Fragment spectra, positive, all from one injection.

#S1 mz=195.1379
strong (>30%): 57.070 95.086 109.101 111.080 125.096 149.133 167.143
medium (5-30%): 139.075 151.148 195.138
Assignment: Composition C12H19O2+; not identified further. Retention time: 4.8 min.
Peaks:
m/z 195.138 C12H19O2+ (precursor)
m/z 167.143 C11H19O+ loss of CO
m/z 151.148 C11H19+ loss of CO2
m/z 149.133 C11H17+ loss of CH2O2
m/z 139.075 C8H11O2+ loss of C4H8
m/z 125.096 C8H13O+ loss of C4H6O
m/z 111.080 C7H11O+ loss of C5H8O
m/z 109.101 C8H13+ loss of C4H6O2
m/z 95.086 C7H11+ loss of C5H8O2
m/z 57.070 C4H9+ loss of C8H10O2

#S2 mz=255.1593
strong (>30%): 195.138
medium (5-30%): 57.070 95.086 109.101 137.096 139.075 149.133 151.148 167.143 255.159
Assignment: Composition C14H23O4+; not identified further. Retention time: 4.8 min.
Peaks:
m/z 255.159 C14H23O4+ (precursor)
m/z 195.138 C12H19O2+ loss of C2H4O2
m/z 167.143 C11H19O+ loss of C3H4O3
m/z 151.148 C11H19+ loss of C3H4O4
m/z 149.133 C11H17+ loss of C3H6O4
m/z 139.075 C8H11O2+ loss of C6H12O2
m/z 137.096 C9H13O+ loss of C5H10O3
m/z 109.101 C8H13+ loss of C6H10O4
m/z 95.086 C7H11+ loss of C7H12O4
m/z 57.070 C4H9+ loss of C10H14O4

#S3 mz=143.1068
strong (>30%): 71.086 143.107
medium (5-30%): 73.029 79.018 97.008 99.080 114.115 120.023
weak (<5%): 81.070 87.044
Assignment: Composition C8H15O2+; not identified further. Retention time: 4.6 min.
Possible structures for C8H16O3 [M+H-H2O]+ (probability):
2-hydroxyethyl hexanoate, CCCCCC(=O)OCCO 0.21
other 0.79
Peaks:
m/z 143.107 C8H15O2+ (precursor)
m/z 99.080 C6H11O+ loss of C2H4O
m/z 87.044 C4H7O2+ loss of C4H8
m/z 81.070 C6H9+ loss of C2H6O2
m/z 73.029 C3H5O2+ loss of C5H10
m/z 71.086 C5H11+ loss of C3H4O2

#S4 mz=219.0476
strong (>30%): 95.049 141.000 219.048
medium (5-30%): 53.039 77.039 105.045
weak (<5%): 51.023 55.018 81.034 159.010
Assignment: Neutral formula C12H10O2S ([M+H]+); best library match Diphenylsulfone, SMILES c1ccccc1S(=O)(=O)c1ccccc1. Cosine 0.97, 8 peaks. Retention time: 4.8 min.
Peaks:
m/z 219.048 C12H11O2S+ (precursor)
m/z 141.000 C6H5O2S+ from *S(=O)(=O)c1ccccc1
m/z 95.049 C6H7O+ loss of C6H4OS
m/z 81.034 C5H5O+ loss of C7H6OS
m/z 77.039 C6H5+ phenyl
m/z 55.018 C3H3O+ loss of C9H8OS
m/z 53.039 C4H5+ loss of C8H6O2S
m/z 51.023 C4H3+ loss of C8H8O2S

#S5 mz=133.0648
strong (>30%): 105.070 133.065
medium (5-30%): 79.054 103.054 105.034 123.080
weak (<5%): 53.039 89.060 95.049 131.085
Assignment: Composition C9H9O+; not identified further. Class: Benzene and substituted derivatives. Retention time: 4.8 min.
Peaks:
m/z 133.065 C9H9O+ (precursor)
m/z 105.070 C8H9+ loss of CO
m/z 105.034 C7H5O+ loss of C2H4
m/z 103.054 C8H7+ loss of CH2O
m/z 95.049 C6H7O+ loss of C3H2
m/z 79.054 C6H7+ loss of C3H2O

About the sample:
Source given for the study: environmental samples
Acquired on: Q Exactive
Study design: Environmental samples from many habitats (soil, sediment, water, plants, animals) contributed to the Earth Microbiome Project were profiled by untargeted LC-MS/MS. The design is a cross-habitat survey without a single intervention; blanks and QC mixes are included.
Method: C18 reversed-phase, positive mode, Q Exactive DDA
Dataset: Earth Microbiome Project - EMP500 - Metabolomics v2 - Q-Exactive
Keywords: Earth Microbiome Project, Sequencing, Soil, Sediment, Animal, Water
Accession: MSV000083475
